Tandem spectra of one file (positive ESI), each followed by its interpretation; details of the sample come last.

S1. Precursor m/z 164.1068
(164.1067, 1000) <precursor>,(146.0962, 218) <C10H12N+ loss of H2O>,(132.0806, 190) <C9H10N+ loss of CH4O>,(121.0884, 123) <C8H11N+•>,
(123.0801, 73) <C8H11O+ loss of C2H3N>,(105.0697, 57) <C8H9+ loss of C2H5NO>,(136.0756, 55) <C8H10NO+ loss of C2H4>,(147.1041, 45) <C10H13N+•>,
(107.0854, 35) <C8H11+ loss of C2H3NO>,(58.0289, 34) <C2H4NO+ loss of C8H10>
Composition C10H14NO+; not identified further. Class: Benzene and substituted derivatives. Retention 4.7 min.

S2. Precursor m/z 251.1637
(59.0492, 1000) <C3H7O+ loss of C12H16O2>,(81.0333, 722) <C5H5O+ loss of C10H18O2>,(81.0698, 429) <C6H9+ loss of C9H14O3>,(251.1622, 361) <precursor>,
(95.0490, 351) <C6H7O+ loss of C9H16O2>,(233.1526, 317) <C15H21O2+ loss of H2O>,(105.0697, 300) <C8H9+ loss of C7H14O3>,(67.0542, 276) <C5H7+ loss of C10H16O3>,
(131.0853, 225) <C10H11+ loss of C5H12O3>,(93.0698, 224) <C7H9+ loss of C8H14O3>
Composition C15H23O3+; not identified further. Retention 4.8 min.
Ranked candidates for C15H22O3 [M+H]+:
11-(furan-2-yl)undec-9-enoic acid, O=C(O)CCCCCCCC=CCc1ccco1 (0.18)
other (0.82)

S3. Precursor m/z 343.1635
(343.1645, 1000) <precursor>,(136.0756, 320) <C8H10NO+>,(164.0701, 203) <C9H10NO2+ loss of C10H13NO2>,(211.1228, 201) <C14H15N2+ loss of C5H8O4>,
(225.1384, 135) <C15H17N2+ loss of C4H6O4>,(184.0425, 65),(239.1539, 60) <C16H19N2+ loss of C3H4O4>,(210.1146, 60) <C14H14N2+•>,
(180.1015, 59) <C10H14NO2+ loss of C9H9NO2>,(283.1436, 54) <C17H19N2O2+ loss of C2H4O2>
Composition C19H23N2O4+; not identified further. May be an in-source fragment. Retention 4.8 min.

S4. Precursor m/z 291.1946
(291.1945, 1000) <precursor>,(81.0697, 341) <C6H9+>,(273.1843, 340) <C18H25O2+ loss of H2O>,(166.0860, 311),
(79.0539, 286) <C6H7+>,(105.0697, 248) <C8H9+ loss of C10H18O3>,(93.0698, 246) <C7H9+ loss of C11H18O3>,(95.0853, 212) <C7H11+ loss of C11H16O3>,
(131.0851, 190) <C10H11+ loss of C8H16O3>,(135.0802, 180) <C9H11O+ loss of C9H16O2>
Composition C18H27O3+; not identified further. Retention 4.8 min.

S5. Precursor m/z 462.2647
(462.2655, 1000) <precursor>,(126.0217, 711) <C2H8NO3S+>,(337.2514, 588) <C24H33O+ loss of C2H7NO3S>,(209.1322, 206) <C16H17+>,
(319.2401, 194) <C24H31+ loss of C2H9NO4S>,(227.1427, 182) <C16H19O+>,(105.0697, 173) <C8H9+>,(107.0854, 166) <C8H11+>,
(95.0853, 164) <C7H11+>,(159.1168, 163) <C12H15+>
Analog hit: (((7a,12b)-7,12-dihydroxy-24-oxocholan-24-yl)amino)ethanesulfonic acid | CC(CCC(=O)NCCS(=O)(=O)O)C1CCC2C3C(O)CC4CCCCC4(C)C3CC(O)C12C | [M+H-2H2O]+ | delta -2.0157 | -H2. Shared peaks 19, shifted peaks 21. That gives C26H40NO4S+. Treat the relationship as a lead only. Retention 4.8 min.

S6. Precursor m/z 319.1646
(70.0650, 1000) <C4H8N+>,(202.1223, 248) <C13H16NO+ loss of C4H7NO3>,(148.0754, 201) <C9H10NO+ loss of C8H13NO3>,(166.0858, 170) <C9H12NO2+ loss of C8H11NO2>,
(230.1170, 145) <C14H16NO2+ loss of C3H7NO2>,(105.0698, 100) <C8H9+>,(194.0809, 90) <C10H12NO3+ loss of C7H11NO>,(81.0698, 69) <C6H9+>,
(95.0855, 64) <C7H11+>,(273.1592, 57) <C16H21N2O2+ loss of CH2O2>
C17H23N2O4+; most likely C17H22N2O4 as [M+H]+. No structure assigned. Class: Carboxylic acids and derivatives. Retention 4.8 min.

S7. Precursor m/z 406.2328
(213.1593, 1000) <C11H21N2O2+ loss of C10H11NO3>,(86.0962, 679) <C5H12N+>,(241.1541, 376) <C12H21N2O3+ loss of C9H11NO2>,(169.1332, 370) <C9H17N2O+>,
(112.1119, 360) <C7H14N+>,(100.0755, 248) <C5H10NO+>,(371.1116, 179),(126.1272, 110) <C8H16N+>,
(197.1275, 107) <C10H17N2O2+>,(149.0593, 103) <C9H9O2+>
C21H32N3O5+; most likely C21H31N3O5 as [M+H]+. No structure assigned. Retention 4.9 min.

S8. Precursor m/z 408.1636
(70.0650, 1000),(196.1329, 370) <C11H18NO2+>,(168.1379, 266) <C10H18NO+>,(373.1268, 111) <C20H21O7+ loss of H2O + NH3>,
(355.1163, 111) <C20H19O6+ loss of 2 H2O + NH3>,(313.1059, 81) <C18H17O5+ loss of C2H9NO3>,(213.1230, 70),(165.0544, 63) <C9H9O3+>,
(81.0697, 57) <C6H9+>,(293.1855, 46)
Composition C20H26NO8+; not identified further. Retention 4.9 min.

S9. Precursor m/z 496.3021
(184.0730, 1000) <C5H15NO4P+>,(86.0962, 393) <C5H12N+>,(104.1068, 271) <C5H14NO+>,(124.9996, 266) <C2H6O4P+>,
(478.2925, 92) <C23H45NO7P+ loss of H2O>,(60.0809, 85) <C3H10N+>,(71.0728, 37),(98.9840, 35),
(496.3036, 30) <precursor>
[M+H]+ of PC 15:0, C23H46NO8P. Retention 4.9 min.

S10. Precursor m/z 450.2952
(110.0711, 1000) <C5H8N3+>,(450.2946, 845) <precursor>,(156.0765, 207) <C6H10N3O2+>,(404.2914, 150) <C23H38N3O3+ loss of CH2O2>,
(95.0603, 123) <C5H7N2+>,(83.0602, 101) <C4H7N2+>,(81.0697, 74) <C6H9+>,(93.0446, 73) <C5H5N2+>,
(55.0543, 47) <C4H7+>,(67.0542, 37)
C24H40N3O5+; most likely C24H39N3O5 as [M+H]+. No structure assigned. Class: Carboxylic acids and derivatives. Retention 4.9 min.

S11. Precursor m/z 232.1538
(107.0701, 1000) <C4H11O3+ loss of C7H11NO>,(218.0443, 688),(88.0391, 649) <C3H6NO2+ loss of C8H16O2>,(89.0595, 591) <C4H9O2+ loss of C7H13NO2>,
(170.1173, 423) <C9H16NO2+ loss of C2H6O2>,(172.0388, 162),(83.0852, 133) <C6H11+ loss of C5H11NO4>,(204.1013, 61),
(186.0905, 51),(55.0544, 47) <C4H7+ loss of C7H15NO4>
Composition C11H22NO4+; not identified further. Retention 4.9 min.

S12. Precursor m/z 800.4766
(141.0179, 1000) <C6H5O4+>,(421.3450, 944) <C30H45O+>,(439.3554, 870) <C30H47O2+>,(95.0854, 771) <C7H11+>,
(81.0697, 419) <C6H9+>,(107.0854, 381) <C8H11+>,(121.1011, 363) <C9H13+>,(109.1010, 347) <C8H13+>,
(133.1007, 337) <C10H13+>,(119.0853, 326) <C9H11+>
C41H70NO14+; most likely C41H66O14 as [M+NH4]+. No structure assigned. Retention 4.9 min.

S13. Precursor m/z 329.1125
(311.1021, 1000) <C17H15N2O4+ loss of H2O>,(293.0913, 449) <C17H13N2O3+ loss of 2 H2O>,(265.0970, 294) <C16H13N2O2+ loss of CH2O2 + H2O>,(329.1120, 253) <precursor>,
(283.1075, 234) <C16H15N2O3+ loss of CH2O2>,(251.0809, 206) <C15H11N2O2+ loss of C2H6O3>,(213.0652, 147) <C12H9N2O2+ loss of C5H8O3>,(219.0914, 129) <C15H11N2+ loss of C2H6O5>,
(275.0803, 115) <C17H11N2O2+ loss of 3 H2O>,(247.0861, 99) <C16H11N2O+ loss of CH6O4>
C17H17N2O5+; most likely C17H16N2O5 as [M+H]+. No structure assigned. Class: Harmala alkaloids. Retention 4.9 min.
Ranked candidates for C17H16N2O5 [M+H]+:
O=C(O)c1cc2c([nH]c3ccccc32)c(C(=O)CCC(O)CO)n1 (in silico) (0.19)
O=C(O)CCCC(O)c1nc(C(=O)O)cc2c1[nH]c1ccccc12 (in silico) (0.03)
other (0.78)

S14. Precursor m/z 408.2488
(70.0650, 1000) <C4H8N+>,(196.1329, 381) <C11H18NO2+>,(168.1380, 214) <C10H18NO+>,(213.1233, 81) <C10H17N2O3+ loss of C11H17NO2>,
(91.0610, 68),(313.1062, 62),(81.0696, 56) <C6H9+>,(355.1169, 50),
(373.1239, 42),(79.0541, 36)
C21H34N3O5+; most likely C21H33N3O5 as [M+H]+. No structure assigned. Retention 4.9 min.
Ranked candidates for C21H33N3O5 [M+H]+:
CC(C)CCC(=O)N1CCCC1C(=O)N1CCCC1C(=O)N1CCCC1C(=O)O (in silico) (0.20)
other (0.80)

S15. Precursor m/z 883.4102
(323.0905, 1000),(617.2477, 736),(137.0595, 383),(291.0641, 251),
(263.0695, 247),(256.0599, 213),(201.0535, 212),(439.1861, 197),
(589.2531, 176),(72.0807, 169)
Not annotated. Retention 4.9 min.

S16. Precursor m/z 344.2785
(308.2577, 1000) <C19H34NO2+ loss of 2 H2O>,(82.0649, 582) <C5H8N+>,(57.0700, 332) <C4H9+>,(93.0698, 242) <C7H9+>,
(81.0697, 233) <C6H9+>,(67.0543, 203) <C5H7+>,(69.0698, 198) <C5H9+>,(97.1011, 158) <C7H13+>,
(290.2470, 148) <C19H32NO+ loss of 3 H2O>,(55.0544, 142) <C4H7+>
Composition C19H38NO4+; not identified further. Retention 4.9 min.

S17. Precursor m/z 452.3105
(110.0711, 1000) <C5H8N3+>,(452.3106, 903) <precursor>,(156.0765, 179) <C6H10N3O2+>,(95.0602, 155) <C5H7N2+>,
(83.0602, 127) <C4H7N2+>,(406.3047, 119) <C23H40N3O3+ loss of CH2O2>,(93.0446, 68) <C5H5N2+>,(112.0866, 57) <C5H10N3+>,
(81.0698, 30),(95.0854, 25)
C24H42N3O5+; most likely C24H41N3O5 as [M+H]+. No structure assigned. Class: Carboxylic acids and derivatives. Retention 5.0 min.
Ranked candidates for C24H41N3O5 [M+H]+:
O=C(O)CCCCCCCCCCCCCCCCC(=O)NC(Cc1cnc[nH]1)C(=O)O (in silico) (0.09)
O=C(CCCCCCCC1OC1CCCCCCCCO)NC(Cc1cnc[nH]1)C(=O)O (in silico) (0.05)
other (0.86)

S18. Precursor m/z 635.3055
(603.2800, 1000) <C33H39N4O7+ loss of CH4O>,(279.1121, 569) <C17H15N2O2+>,(337.1172, 488) <C19H17N2O4+>,(339.1325, 435) <C19H19N2O4+>,
(297.1226, 385) <C17H17N2O3+>,(309.1229, 373) <C18H17N2O3+>,(462.2011, 325) <C26H28N3O5+ loss of C8H15NO3>,(494.2287, 312) <C27H32N3O6+ loss of C7H11NO2>,
(166.0857, 266) <C9H12NO2+>,(369.1430, 240) <C20H21N2O5+>
C34H43N4O8+; most likely C34H42N4O8 as [M+H]+. No structure assigned. Class: Tetrapyrroles and derivatives. Retention 5.0 min.
Ranked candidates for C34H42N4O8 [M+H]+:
CCC1=C(C)C(=O)NC1Cc1[nH]c2c(c1C)C(=O)C(C(=O)OC)C2c1[nH]c(CC2NC(=O)C(CCO)=C2C)c(C)c1CCC(=O)O (in silico) (0.07)
C=CC1=C(C)C(Cc2[nH]c(C3c4[nH]c(CC5NC(=O)C(C)C5CCO)c(C)c4C(=O)C3C(=O)OC)c(CCC(=O)O)c2C)NC1=O (in silico) (0.03)
other (0.90)

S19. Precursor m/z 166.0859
(166.0860, 1000) <precursor>,(120.0806, 680) <C8H10N+ loss of CH2O2>,(106.0649, 510) <C7H8N+ loss of C2H4O2>,(107.0730, 147) <C7H9N+•>,
(103.0542, 64) <C8H7+ loss of CH5NO2>,(148.0755, 62) <C9H10NO+ loss of H2O>,(93.0566, 37),(93.0697, 31) <C7H9+ loss of C2H3NO2>,
(142.9663, 30),(124.0752, 29) <C7H10NO+ loss of C2H2O>
Composition C9H12NO2+; not identified further. Possibly an in-source product of S18. Retention 5.0 min.

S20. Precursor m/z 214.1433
(116.0704, 1000) <C5H10NO2+ loss of C6H10O>,(70.0651, 758) <C4H8N+ loss of C7H12O3>,(81.0698, 234) <C6H9+ loss of C5H11NO3>,(214.1438, 151) <precursor>,
(71.0854, 144) <C5H11+ loss of C6H9NO3>,(99.0802, 108) <C6H11O+ loss of C5H9NO2>,(168.1376, 43) <C10H18NO+ loss of CH2O2>,(79.0540, 23)
C11H20NO3+; most likely C11H19NO3 as [M+H]+. No structure assigned. Class: Carboxylic acids and derivatives. Retention 5.0 min.
Ranked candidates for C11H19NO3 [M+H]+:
1-(4-methylpentanoyl)pyrrolidine-2-carboxylic acid, CC(C)CCC(=O)N1CCCC1C(=O)O (in silico) (0.11)
1-hexanoylpyrrolidine-2-carboxylic acid, CCCCCC(=O)N1CCCC1C(=O)O (0.08)
other (0.81)

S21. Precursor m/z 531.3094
(126.0218, 1000) <C2H8NO3S+>,(496.2708, 835) <C26H42NO6S+ loss of H2O + NH3>,(478.2611, 582) <C26H40NO5S+ loss of 2 H2O + NH3>,(335.2375, 229) <C24H31O+ loss of C2H16N2O6S>,
(460.2492, 208) <C26H38NO4S+ loss of H9NO3>,(353.2467, 160),(514.2828, 157) <C26H44NO7S+ loss of NH3>,(95.0853, 125) <C7H11+>,
(159.1164, 109) <C12H15+>,(157.1011, 107) <C12H13+>
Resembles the [M+NH4]+ spectrum of a known compound (CC(CCC(=O)O)C1CCC2C3C(O)CC4CC(NCCS(=O)(=O)O)CCC4(C)C3CC(O)C12C, m/z 533.3255); the precursor differs by -H2. 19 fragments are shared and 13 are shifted. Likely C26H43NO7S, observed as [M+NH4]+. Most simply two fewer hydrogens (one more ring or double bond), position undetermined. The link is tentative. Retention 5.0 min.

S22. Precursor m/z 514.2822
(126.0218, 1000) <C2H8NO3S+>,(478.2615, 761) <C26H40NO5S+ loss of 2 H2O>,(335.2361, 618) <C24H31O+ loss of C2H13NO6S>,(496.2715, 617) <C26H42NO6S+ loss of H2O>,
(353.2467, 446) <C24H33O2+ loss of C2H11NO5S>,(460.2514, 361) <C26H38NO4S+ loss of 3 H2O>,(157.1012, 203) <C12H13+>,(105.0697, 195) <C8H9+>,
(227.1431, 190) <C16H19O+>,(199.1481, 189) <C15H19+>
Composition C26H44NO7S+; not identified further. Class: Steroids and steroid derivatives. Retention 5.0 min.

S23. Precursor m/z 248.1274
(116.0704, 1000) <C5H10NO2+ (*N1CCCC1C(=O)O)>,(70.0650, 998) <C4H8N+ pyrrolinium (proline/pyrrolidine immonium)>,(105.0697, 628) <C8H9+ (*CCc1ccccc1)>,(248.1280, 270) <precursor>,
(202.1223, 113) <C13H16NO+ loss of CH2O2>,(79.0542, 22) <C6H7+ (*c1ccccc1)>
[M+H]+ of C14H17NO3; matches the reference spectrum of O=C(O)C1CCCN1C(=O)CCc1ccccc1. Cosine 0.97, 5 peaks. Retention 5.0 min.

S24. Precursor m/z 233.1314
(156.1016, 1000) <C8H14NO2+ loss of C2H7NS>,(57.0700, 827) <C4H9+ loss of C6H12N2O2S>,(149.0740, 332) <C5H13N2OS+ loss of C5H8O>,(233.1313, 267) <precursor>,
(86.0962, 177) <C5H12N+ loss of C5H9NO2S>,(85.0647, 169) <C5H9O+ loss of C5H12N2OS>,(132.0477, 163) <C5H10NOS+ loss of C5H11NO>,(78.0371, 114) <C2H8NS+ loss of C8H13NO2>,
(72.0444, 114) <C3H6NO+ loss of C7H15NOS>,(102.0371, 86) <C4H8NS+ loss of C6H13NO2>
C10H21N2O2S+; most likely C10H20N2O2S as [M+H]+. No structure assigned. Class: Carboxylic acids and derivatives. Retention 5.1 min.
Ranked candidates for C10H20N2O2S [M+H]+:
CCC(C)C(=O)NCCC(=O)NCCS (in silico) (0.15)
other (0.85)

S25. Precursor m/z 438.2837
(85.0283, 1000) <C4H5O2+>,(438.2841, 896) <precursor>,(123.0439, 600) <C7H7O2+>,(60.0809, 152) <C3H10N+>,
(277.1798, 117) <C17H25O3+ loss of C7H15NO3>,(163.0750, 57) <C10H11O2+>,(379.2105, 44) <C21H31O6+ loss of C3H9N>,(93.0696, 37),
(144.1018, 32),(67.0540, 29)
Level 3: CAR 17:4;O2 | C24H39NO6 | [M+H]+. Only the carbons, unsaturation and extra oxygens of the chain are known. Retention 5.1 min.

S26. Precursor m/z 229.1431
(229.1424, 1000) <precursor>,(147.1166, 787) <C11H15+ loss of CH6O4>,(81.0697, 448) <C6H9+ loss of C6H12O4>,(165.1272, 354) <C11H17O+ loss of CH2O2 + H2O>,
(119.0853, 244) <C9H11+ loss of C3H10O4>,(105.0698, 234) <C8H9+ loss of C4H12O4>,(123.1168, 217) <C9H15+ loss of C3H6O4>,(67.0542, 209) <C5H7+ loss of C7H14O4>,
(175.1114, 201) <C12H15O+ loss of 3 H2O>,(157.1012, 151) <C12H13+ loss of H8O4>
Lipid FA 12:2;O2 (C12H20O4, [M+H]+), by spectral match. Class: fatty acid. Retention 5.1 min.

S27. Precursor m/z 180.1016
(180.1016, 1000) <precursor>,(120.0806, 314) <C8H10N+ loss of C2H4O2>,(121.0884, 261) <C8H11N+•>,(138.0908, 64) <C8H12NO+ loss of C2H2O>,
(162.0905, 58) <C10H12NO+ loss of H2O>,(107.0728, 30),(134.0966, 26) <C9H12N+ loss of CH2O2>,(106.0646, 14) <C7H8N+ loss of C3H6O2>,
(110.0962, 14) <C7H12N+ loss of C3H2O2>,(113.9631, 13)
Composition C10H14NO2+; not identified further. Class: Pyridines and derivatives. Retention 5.2 min.

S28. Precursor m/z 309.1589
(144.0806, 1000) <C10H10N+ loss of C9H11NO2>,(263.0808, 536),(206.0834, 168) <C14H10N2+•>,(107.0490, 135) <C7H7O+>,
(281.0914, 124),(309.1588, 72) <precursor>,(161.1071, 63) <C10H13N2+ loss of C9H8O2>,(81.0697, 60) <C6H9+>,
(291.1947, 56),(207.0914, 54) <C14H11N2+ loss of C5H10O2>
C19H21N2O2+; most likely C19H20N2O2 as [M+H]+. No structure assigned. Class: Indoles and derivatives. Retention 5.2 min.
Ranked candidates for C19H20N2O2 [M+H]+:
3-(4-hydroxyphenyl)-N-[2-(1H-indol-3-yl)ethyl]propanamide, O=C(CCc1ccc(O)cc1)NCCc1c[nH]c2ccccc12 (in silico) (0.17)
other (0.83)

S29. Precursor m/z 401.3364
(401.3358, 1000) <precursor>,(72.0806, 711) <C4H10N+>,(67.0543, 137) <C5H7+>,(95.0854, 133) <C7H11+>,
(81.0696, 123) <C6H9+>,(55.0544, 122) <C4H7+>,(366.2993, 93) <C22H40NO3+ loss of H2O + NH3>,(383.3260, 85) <C22H43N2O3+ loss of H2O>,
(109.1008, 81) <C8H13+>,(69.0698, 80) <C5H9+>
C22H45N2O4+; most likely C22H44N2O4 as [M+H]+. No structure assigned. Retention 5.2 min.

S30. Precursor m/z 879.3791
(177.0543, 1000) <C10H9O3+>,(145.0282, 642) <C9H5O2+>,(703.3307, 220) <C38H47N4O9+ loss of C10H8O3>,(265.1539, 217) <C14H21N2O3+>,
(117.0334, 196) <C8H5O+>,(351.0850, 182) <C20H15O6+>,(291.1333, 154) <C15H19N2O4+>,(325.1056, 138) <C19H17O5+>,
(439.1884, 112),(307.0958, 98) <C19H15O4+>
C48H55N4O12+; most likely C48H54N4O12 as [M+H]+. No structure assigned. Retention 5.2 min.
Ranked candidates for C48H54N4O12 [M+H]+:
COc1cc(C=CC(=O)NCCCCNC(=O)C=Cc2cc(OC)c3c(c2)C(C(=O)NCCCCNC(=O)C=Cc2ccc(O)c(OC)c2)C(c2ccc(O)c(OC)c2)O3)ccc1O (in silico) (0.14)
other (0.86)

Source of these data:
Organism or sample type: Mus musculus
Mass spectrometer: Q Exactive
Sample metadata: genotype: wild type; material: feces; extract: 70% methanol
Title: BAAT knockout mouse metabolome
Repository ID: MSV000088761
